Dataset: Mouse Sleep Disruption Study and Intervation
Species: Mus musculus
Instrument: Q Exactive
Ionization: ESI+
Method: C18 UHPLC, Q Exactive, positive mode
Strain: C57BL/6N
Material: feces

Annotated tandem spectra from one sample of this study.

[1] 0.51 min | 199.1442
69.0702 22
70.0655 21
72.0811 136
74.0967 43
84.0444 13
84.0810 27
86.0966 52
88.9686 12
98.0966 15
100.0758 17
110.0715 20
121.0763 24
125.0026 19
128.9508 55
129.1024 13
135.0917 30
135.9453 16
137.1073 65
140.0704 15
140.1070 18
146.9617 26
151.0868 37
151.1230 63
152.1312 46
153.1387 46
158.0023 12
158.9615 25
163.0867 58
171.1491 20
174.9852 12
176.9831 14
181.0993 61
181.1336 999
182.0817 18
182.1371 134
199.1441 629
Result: Ion formula C10H19N2O2+; adduct and structure open.
Assigned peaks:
- 72.0811 C4H10N+ loss of C6H9NO2
- 74.0967 C4H12N+ loss of C6H7NO2
- 86.0966 C5H12N+ loss of C5H7NO2
- 137.1073 C8H13N2+ loss of C2H6O2
- 151.1230 C9H15N2+ loss of CH4O2
- 153.1387 C9H17N2+ loss of CH2O2
- 181.1336 C10H17N2O+ loss of H2O
- 199.1441 C10H19N2O2+ (precursor)

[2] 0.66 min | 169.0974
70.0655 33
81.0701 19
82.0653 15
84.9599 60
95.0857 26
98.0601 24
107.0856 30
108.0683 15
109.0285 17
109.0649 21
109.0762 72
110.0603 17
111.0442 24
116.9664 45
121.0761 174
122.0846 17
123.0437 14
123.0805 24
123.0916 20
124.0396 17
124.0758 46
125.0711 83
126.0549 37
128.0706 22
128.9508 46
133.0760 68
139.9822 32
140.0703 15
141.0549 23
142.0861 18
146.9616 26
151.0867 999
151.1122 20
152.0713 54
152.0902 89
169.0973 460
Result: C8H13N2O2+; most likely C8H12N2O2 as [M+H]+. No structure assigned. Likely class: Diazines.
Possible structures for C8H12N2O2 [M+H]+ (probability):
- 2-[5-(2-hydroxyethyl)pyrazin-2-yl]ethanol, OCCc1cnc(CCO)cn1 5%
- Cc1cncc(CC(O)CO)n1 (in silico) 4%
- Cc1cnc(CC(O)CO)cn1 (in silico) 4%
- other 87%
Assigned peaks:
- 109.0762 C6H9N2+ loss of C2H4O2
- 121.0761 C7H9N2+ loss of CH4O2
- 124.0758 C7H10NO+ loss of CH3NO
- 125.0711 C6H9N2O+ loss of C2H4O
- 133.0760 C8H9N2+ loss of 2 H2O
- 151.0867 C8H11N2O+ loss of H2O
- 152.0713 C8H10NO2+ loss of NH3
- 169.0973 C8H13N2O2+ (precursor)

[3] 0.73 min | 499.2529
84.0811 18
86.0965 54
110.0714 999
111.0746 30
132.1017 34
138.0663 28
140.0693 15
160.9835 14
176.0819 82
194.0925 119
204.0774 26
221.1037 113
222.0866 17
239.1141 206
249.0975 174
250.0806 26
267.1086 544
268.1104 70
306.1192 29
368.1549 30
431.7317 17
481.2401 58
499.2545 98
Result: C21H35N6O8+; most likely C21H34N6O8 as [M+H]+. No structure assigned. Likely class: Polypeptides.
Possible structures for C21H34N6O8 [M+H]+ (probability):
- CC(C)CC(NC(=O)C(NC(=O)C(CCC(=O)O)NC(=O)C(N)Cc1cnc[nH]1)C(C)O)C(=O)O (in silico) 7%
- CCC(C)C(NC(=O)C(NC(=O)C(CCC(=O)O)NC(=O)C(N)Cc1cnc[nH]1)C(C)O)C(=O)O (in silico) 7%
- other 86%
Assigned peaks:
- 86.0965 C5H12N+
- 110.0714 C5H8N3+
- 176.0819 C9H10N3O+
- 194.0925 C9H12N3O2+
- 221.1037 C10H13N4O2+
- 239.1141 C10H15N4O3+
- 481.2401 C21H33N6O7+ loss of H2O
- 499.2545 C21H35N6O8+ (precursor)

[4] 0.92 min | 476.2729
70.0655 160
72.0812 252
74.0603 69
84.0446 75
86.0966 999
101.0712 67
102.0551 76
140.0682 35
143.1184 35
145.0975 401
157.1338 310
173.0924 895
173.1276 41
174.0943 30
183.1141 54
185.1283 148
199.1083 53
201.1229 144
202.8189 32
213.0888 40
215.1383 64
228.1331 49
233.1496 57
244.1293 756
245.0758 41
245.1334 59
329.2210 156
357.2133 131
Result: C20H38N5O8+; most likely C20H37N5O8 as [M+H]+. No structure assigned.
Assigned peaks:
- 70.0655 C4H8N+
- 72.0812 C4H10N+
- 74.0603 C3H8NO+
- 84.0446 C4H6NO+
- 86.0966 C5H12N+
- 101.0712 C4H9N2O+
- 102.0551 C4H8NO2+
- 145.0975 C6H13N2O2+
- 157.1338 C8H17N2O+
- 173.0924 C7H13N2O3+
- 185.1283 C9H17N2O2+
- 199.1083 C9H15N2O3+
- 201.1229 C9H17N2O3+
- 215.1383 C10H19N2O3+
- 233.1496 C10H21N2O4+
- 244.1293 C10H18N3O4+
- 357.2133 C16H29N4O5+ loss of C4H9NO3

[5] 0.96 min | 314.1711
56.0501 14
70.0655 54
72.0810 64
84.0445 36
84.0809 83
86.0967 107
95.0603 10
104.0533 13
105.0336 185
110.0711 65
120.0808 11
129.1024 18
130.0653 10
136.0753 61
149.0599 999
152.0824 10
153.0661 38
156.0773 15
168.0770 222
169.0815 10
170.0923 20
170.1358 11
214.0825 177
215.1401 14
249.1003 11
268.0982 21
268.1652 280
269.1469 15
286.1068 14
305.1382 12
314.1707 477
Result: Ion formula C14H24N3O5+; adduct and structure open. This ion alone may not settle the call.
Assigned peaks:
- 70.0655 C4H8N+
- 72.0810 C4H10N+
- 84.0809 C5H10N+
- 86.0967 C5H12N+
- 105.0336 C7H5O+
- 110.0711 C5H8N3+
- 136.0753 C8H10NO+ loss of C6H14N2O4
- 149.0599 C9H9O2+ loss of C5H15N3O3
- 168.0770 C7H10N3O2+ loss of C7H14O3
- 214.0825 C8H12N3O4+ loss of C6H12O
- 268.1652 C13H22N3O3+ loss of CH2O2
- 314.1707 C14H24N3O5+ (precursor)

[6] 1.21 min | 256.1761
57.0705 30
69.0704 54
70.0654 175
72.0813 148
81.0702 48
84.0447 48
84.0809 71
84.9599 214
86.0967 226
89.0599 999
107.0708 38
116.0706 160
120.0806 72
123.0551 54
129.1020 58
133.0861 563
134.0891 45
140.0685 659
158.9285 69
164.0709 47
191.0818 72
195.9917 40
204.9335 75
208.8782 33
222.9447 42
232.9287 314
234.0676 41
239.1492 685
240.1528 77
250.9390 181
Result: Ion formula C10H26NO6+; adduct and structure open. Likely class: Organooxygen compounds.
Assigned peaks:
- 69.0704 C5H9+ loss of C5H17NO6
- 81.0702 C6H9+ loss of C4H17NO6
- 89.0599 C4H9O2+ loss of C6H17NO4
- 133.0861 C6H13O3+ loss of C4H13NO3
- 239.1492 C10H23O6+ loss of NH3

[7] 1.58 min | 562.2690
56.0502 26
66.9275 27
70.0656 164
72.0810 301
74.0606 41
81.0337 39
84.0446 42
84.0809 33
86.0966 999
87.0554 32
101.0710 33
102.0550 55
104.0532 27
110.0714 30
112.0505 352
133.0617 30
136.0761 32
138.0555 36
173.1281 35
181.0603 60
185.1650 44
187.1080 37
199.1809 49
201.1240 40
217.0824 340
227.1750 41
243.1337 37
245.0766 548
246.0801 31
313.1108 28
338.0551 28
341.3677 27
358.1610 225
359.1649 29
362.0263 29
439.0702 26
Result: C23H40N5O11+; most likely C23H39N5O11 as [M+H]+. No structure assigned.
Assigned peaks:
- 70.0656 C4H8N+
- 72.0810 C4H10N+
- 74.0606 C3H8NO+
- 84.0446 C4H6NO+
- 86.0966 C5H12N+
- 102.0550 C4H8NO2+
- 112.0505 C4H6N3O+
- 181.0603 C8H9N2O3+
- 185.1650 C10H21N2O+
- 199.1809 C11H23N2O+
- 201.1240 C9H17N2O3+
- 217.0824 C8H13N2O5+
- 227.1750 C12H23N2O2+
- 245.0766 C9H13N2O6+
- 358.1610 C15H24N3O7+

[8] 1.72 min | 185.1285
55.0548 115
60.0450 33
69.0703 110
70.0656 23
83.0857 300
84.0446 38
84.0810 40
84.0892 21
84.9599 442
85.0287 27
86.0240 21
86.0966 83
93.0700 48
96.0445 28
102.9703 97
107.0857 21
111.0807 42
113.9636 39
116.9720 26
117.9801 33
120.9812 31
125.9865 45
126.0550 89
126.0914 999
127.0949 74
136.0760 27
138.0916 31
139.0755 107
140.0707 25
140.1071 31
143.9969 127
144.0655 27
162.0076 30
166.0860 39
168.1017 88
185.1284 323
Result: Ion formula C9H17N2O2+; adduct and structure open. This ion alone may not settle the call.
Assigned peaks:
- 55.0548 C4H7+ loss of C5H10N2O2
- 69.0703 C5H9+ loss of C4H8N2O2
- 83.0857 C6H11+ loss of C3H6N2O2
- 84.0810 C5H10N+ loss of C4H7NO2
- 86.0966 C5H12N+ loss of C4H5NO2
- 93.0700 C7H9+ loss of C2H8N2O2
- 111.0807 C7H11O+ loss of C2H6N2O
- 126.0550 C6H8NO2+ loss of C3H9N
- 126.0914 C7H12NO+ loss of C2H5NO
- 139.0755 C8H11O2+ loss of CH6N2
- 168.1017 C9H14NO2+ loss of NH3
- 185.1284 C9H17N2O2+ (precursor)

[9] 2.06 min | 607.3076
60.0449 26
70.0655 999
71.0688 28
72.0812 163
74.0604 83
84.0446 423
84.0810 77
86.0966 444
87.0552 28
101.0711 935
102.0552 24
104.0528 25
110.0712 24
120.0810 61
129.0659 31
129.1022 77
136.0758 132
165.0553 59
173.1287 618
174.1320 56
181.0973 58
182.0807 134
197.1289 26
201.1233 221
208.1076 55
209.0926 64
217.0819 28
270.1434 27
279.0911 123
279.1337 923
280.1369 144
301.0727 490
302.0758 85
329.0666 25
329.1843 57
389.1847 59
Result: C28H43N6O9+; most likely C28H42N6O9 as [M+H]+. No structure assigned. Likely class: Polypeptides.
Assigned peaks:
- 70.0655 C4H8N+
- 72.0812 C4H10N+
- 74.0604 C3H8NO+
- 84.0446 C4H6NO+
- 84.0810 C5H10N+
- 86.0966 C5H12N+
- 101.0711 C4H9N2O+
- 120.0810 C8H10N+
- 129.1022 C6H13N2O+
- 136.0758 C8H10NO+
- 165.0553 C9H9O3+
- 173.1287 C8H17N2O2+
- 181.0973 C9H13N2O2+
- 182.0807 C9H12NO3+
- 201.1233 C9H17N2O3+
- 208.1076 C10H14N3O2+
- 209.0926 C10H13N2O3+
- 279.1337 C14H19N2O4+

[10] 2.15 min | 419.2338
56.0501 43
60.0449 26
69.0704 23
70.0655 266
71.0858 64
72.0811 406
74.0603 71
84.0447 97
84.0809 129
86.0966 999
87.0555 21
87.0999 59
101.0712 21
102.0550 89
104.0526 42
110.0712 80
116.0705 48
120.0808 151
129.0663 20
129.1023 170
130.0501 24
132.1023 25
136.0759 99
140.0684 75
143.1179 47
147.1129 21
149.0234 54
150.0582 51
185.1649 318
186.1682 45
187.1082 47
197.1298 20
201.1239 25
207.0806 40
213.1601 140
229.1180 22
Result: C18H35N4O5S+; most likely C18H34N4O5S as [M+H]+. No structure assigned.
Possible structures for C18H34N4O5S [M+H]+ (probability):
- CCC(C)C(N)C(=O)NC(C(=O)NCC(=O)NC(CCSC)C(=O)O)C(C)C (in silico) 11%
- other 89%
Assigned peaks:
- 56.0501 C3H6N+
- 70.0655 C4H8N+
- 71.0858 C5H11+
- 72.0811 C4H10N+
- 74.0603 C3H8NO+
- 84.0447 C4H6NO+
- 84.0809 C5H10N+
- 86.0966 C5H12N+
- 102.0550 C4H8NO2+
- 104.0526 C4H10NS+
- 110.0712 C5H8N3+
- 116.0705 C5H10NO2+
- 120.0808 C8H10N+
- 129.1023 C6H13N2O+
- 136.0759 C8H10NO+
- 143.1179 C7H15N2O+
- 149.0234 C8H5O3+
- 150.0582 C5H12NO2S+
- 185.1649 C10H21N2O+
- 187.1082 C8H15N2O3+
- 213.1601 C11H21N2O2+

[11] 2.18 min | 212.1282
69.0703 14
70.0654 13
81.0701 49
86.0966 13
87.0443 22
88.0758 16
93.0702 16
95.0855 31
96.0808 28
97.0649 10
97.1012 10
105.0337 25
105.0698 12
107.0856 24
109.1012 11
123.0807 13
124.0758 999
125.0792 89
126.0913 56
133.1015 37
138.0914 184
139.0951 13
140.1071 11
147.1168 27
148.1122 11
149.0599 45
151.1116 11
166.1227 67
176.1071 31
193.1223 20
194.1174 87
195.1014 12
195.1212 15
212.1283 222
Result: Ion formula C11H18NO3+; adduct and structure open.
Assigned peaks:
- 81.0701 C6H9+ loss of C5H9NO3
- 124.0758 C7H10NO+ loss of C4H8O2
- 126.0913 C7H12NO+ loss of C4H6O2
- 138.0914 C8H12NO+ loss of C3H6O2
- 149.0599 C9H9O2+ loss of C2H9NO
- 166.1227 C10H16NO+ loss of CH2O2
- 194.1174 C11H16NO2+ loss of H2O
- 212.1283 C11H18NO3+ (precursor)

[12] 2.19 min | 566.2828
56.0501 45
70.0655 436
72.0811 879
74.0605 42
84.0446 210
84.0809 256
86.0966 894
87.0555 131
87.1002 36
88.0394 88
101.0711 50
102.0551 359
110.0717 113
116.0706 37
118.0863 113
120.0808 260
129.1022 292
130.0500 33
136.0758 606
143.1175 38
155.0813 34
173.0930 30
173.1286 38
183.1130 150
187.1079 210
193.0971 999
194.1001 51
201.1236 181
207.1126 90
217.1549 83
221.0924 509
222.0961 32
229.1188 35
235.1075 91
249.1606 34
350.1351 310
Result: C26H40N5O9+; most likely C26H39N5O9 as [M+H]+. No structure assigned.
Possible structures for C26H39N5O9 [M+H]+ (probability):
- CC(C)C(NC(=O)C(NC(=O)C(CCC(=O)O)NC(=O)C(Cc1ccc(O)cc1)NC(=O)CN)C(C)C)C(=O)O (in silico) 13%
- other 87%
Assigned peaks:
- 56.0501 C3H6N+
- 70.0655 C4H8N+
- 72.0811 C4H10N+
- 74.0605 C3H8NO+
- 84.0446 C4H6NO+
- 84.0809 C5H10N+
- 86.0966 C5H12N+
- 87.0555 C3H7N2O+
- 88.0394 C3H6NO2+
- 101.0711 C4H9N2O+
- 102.0551 C4H8NO2+
- 110.0717 C5H8N3+
- 118.0863 C5H12NO2+
- 120.0808 C8H10N+
- 129.1022 C6H13N2O+
- 136.0758 C8H10NO+
- 183.1130 C9H15N2O2+
- 187.1079 C8H15N2O3+
- 193.0971 C10H13N2O2+
- 201.1236 C9H17N2O3+
- 207.1126 C11H15N2O2+
- 217.1549 C10H21N2O3+
- 221.0924 C11H13N2O3+
- 235.1075 C12H15N2O3+
- 350.1351 C16H20N3O6+

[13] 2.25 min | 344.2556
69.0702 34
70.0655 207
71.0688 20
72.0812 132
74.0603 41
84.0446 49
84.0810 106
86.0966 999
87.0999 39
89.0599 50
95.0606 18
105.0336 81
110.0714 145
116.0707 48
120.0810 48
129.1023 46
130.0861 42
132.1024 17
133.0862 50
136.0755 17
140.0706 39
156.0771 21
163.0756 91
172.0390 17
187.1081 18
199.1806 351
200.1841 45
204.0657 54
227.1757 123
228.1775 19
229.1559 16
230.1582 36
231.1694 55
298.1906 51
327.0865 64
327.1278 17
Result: C17H34N3O4+; most likely C17H33N3O4 as [M+H]+. No structure assigned.
Assigned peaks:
- 70.0655 C4H8N+
- 72.0812 C4H10N+
- 74.0603 C3H8NO+
- 84.0446 C4H6NO+
- 84.0810 C5H10N+
- 86.0966 C5H12N+
- 105.0336 C7H5O+
- 110.0714 C5H8N3+
- 116.0707 C5H10NO2+
- 120.0810 C8H10N+
- 129.1023 C6H13N2O+
- 130.0861 C6H12NO2+
- 163.0756 C10H11O2+ loss of C7H23N3O2
- 199.1806 C11H23N2O+ loss of C6H11NO3
- 227.1757 C12H23N2O2+ loss of C5H11NO2
- 231.1694 C11H23N2O3+ loss of C6H11NO

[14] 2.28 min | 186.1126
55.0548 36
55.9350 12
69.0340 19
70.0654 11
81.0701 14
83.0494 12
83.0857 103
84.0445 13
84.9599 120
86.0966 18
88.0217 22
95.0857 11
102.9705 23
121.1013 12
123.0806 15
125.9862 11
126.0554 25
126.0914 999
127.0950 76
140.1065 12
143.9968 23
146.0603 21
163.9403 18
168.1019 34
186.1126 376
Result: Ion formula C9H16NO3+; adduct and structure open.
Assigned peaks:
- 83.0857 C6H11+ loss of C3H5NO3
- 126.0914 C7H12NO+ loss of C2H4O2
- 186.1126 C9H16NO3+ (precursor)

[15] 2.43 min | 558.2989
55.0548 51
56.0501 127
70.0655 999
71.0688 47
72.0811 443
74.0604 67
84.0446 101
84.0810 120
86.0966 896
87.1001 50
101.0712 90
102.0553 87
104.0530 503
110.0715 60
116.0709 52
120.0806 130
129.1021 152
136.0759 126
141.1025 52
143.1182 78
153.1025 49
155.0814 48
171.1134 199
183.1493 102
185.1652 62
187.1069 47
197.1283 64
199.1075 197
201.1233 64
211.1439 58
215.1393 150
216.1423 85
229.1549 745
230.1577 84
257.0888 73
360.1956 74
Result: C25H44N5O7S+; most likely C25H43N5O7S as [M+H]+. No structure assigned. Likely class: Polypeptides.
Possible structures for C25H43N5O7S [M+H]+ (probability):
- CCC(C)C(NC(=O)C1CCCN1C(=O)C(CCSC)NC(=O)C1CCCN1C(=O)C(N)C(C)O)C(=O)O (in silico) 18%
- other 82%
Assigned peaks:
- 55.0548 C4H7+
- 56.0501 C3H6N+
- 70.0655 C4H8N+
- 72.0811 C4H10N+
- 74.0604 C3H8NO+
- 84.0446 C4H6NO+
- 84.0810 C5H10N+
- 86.0966 C5H12N+
- 101.0712 C4H9N2O+
- 102.0553 C4H8NO2+
- 104.0530 C4H10NS+
- 110.0715 C5H8N3+
- 116.0709 C5H10NO2+
- 120.0806 C8H10N+
- 129.1021 C6H13N2O+
- 136.0759 C8H10NO+
- 141.1025 C7H13N2O+
- 143.1182 C7H15N2O+
- 153.1025 C8H13N2O+
- 155.0814 C7H11N2O2+
- 171.1134 C8H15N2O2+
- 183.1493 C10H19N2O+
- 185.1652 C10H21N2O+
- 197.1283 C10H17N2O2+
- 199.1075 C9H15N2O3+
- 201.1233 C9H17N2O3+
- 211.1439 C11H19N2O2+
- 215.1393 C10H19N2O3+
- 216.1423 C11H22NOS+
- 229.1549 C11H21N2O3+
- 257.0888 C9H13N4O5+

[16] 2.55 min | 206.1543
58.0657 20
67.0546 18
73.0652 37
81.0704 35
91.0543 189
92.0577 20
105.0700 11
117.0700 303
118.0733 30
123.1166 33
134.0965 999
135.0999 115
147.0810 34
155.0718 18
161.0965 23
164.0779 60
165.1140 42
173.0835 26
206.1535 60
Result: Ion formula C13H20NO+; adduct and structure open.
Assigned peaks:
- 91.0543 C7H7+ loss of C6H13NO
- 117.0700 C9H9+ loss of C4H11NO
- 134.0965 C9H12N+ loss of C4H8O
- 206.1535 C13H20NO+ (precursor)

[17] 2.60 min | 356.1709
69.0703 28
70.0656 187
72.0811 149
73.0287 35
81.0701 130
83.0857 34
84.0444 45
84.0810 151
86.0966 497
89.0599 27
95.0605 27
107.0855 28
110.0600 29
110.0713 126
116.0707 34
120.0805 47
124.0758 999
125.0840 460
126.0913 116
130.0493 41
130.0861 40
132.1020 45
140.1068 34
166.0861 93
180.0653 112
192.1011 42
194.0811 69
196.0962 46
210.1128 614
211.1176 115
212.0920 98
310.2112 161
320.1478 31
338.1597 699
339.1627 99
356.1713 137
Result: Ion formula C17H26NO7+; adduct and structure open.
Assigned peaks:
- 70.0656 C4H8N+
- 72.0811 C4H10N+
- 81.0701 C6H9+
- 84.0444 C4H6NO+
- 84.0810 C5H10N+
- 86.0966 C5H12N+
- 120.0805 C8H10N+
- 124.0758 C7H10NO+
- 126.0913 C7H12NO+
- 130.0493 C5H8NO3+
- 130.0861 C6H12NO2+
- 132.1020 C6H14NO2+
- 166.0861 C9H12NO2+ loss of C8H14O5
- 180.0653 C9H10NO3+ loss of C8H16O4
- 192.1011 C11H14NO2+ loss of C6H12O5
- 194.0811 C10H12NO3+ loss of C7H14O4
- 196.0962 C10H14NO3+ loss of C7H12O4
- 210.1128 C11H16NO3+ loss of C6H10O4
- 212.0920 C10H14NO4+ loss of C7H12O3
- 338.1597 C17H24NO6+ loss of H2O
- 356.1713 C17H26NO7+ (precursor)

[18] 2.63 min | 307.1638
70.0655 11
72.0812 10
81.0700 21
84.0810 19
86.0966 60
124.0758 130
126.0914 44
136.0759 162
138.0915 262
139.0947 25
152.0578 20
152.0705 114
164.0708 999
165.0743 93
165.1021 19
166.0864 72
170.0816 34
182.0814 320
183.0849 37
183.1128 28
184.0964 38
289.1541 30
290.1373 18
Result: Ion formula C16H23N2O4+; adduct and structure open.
Assigned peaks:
- 86.0966 C5H12N+
- 124.0758 C7H10NO+ loss of C9H13NO3
- 126.0914 C7H12NO+ loss of C9H11NO3
- 136.0759 C8H10NO+ loss of C8H13NO3
- 138.0915 C8H12NO+ loss of C8H11NO3
- 152.0705 C8H10NO2+ loss of C8H13NO2
- 164.0708 C9H10NO2+ loss of C7H13NO2
- 166.0864 C9H12NO2+ loss of C7H11NO2
- 182.0814 C9H12NO3+ loss of C7H11NO
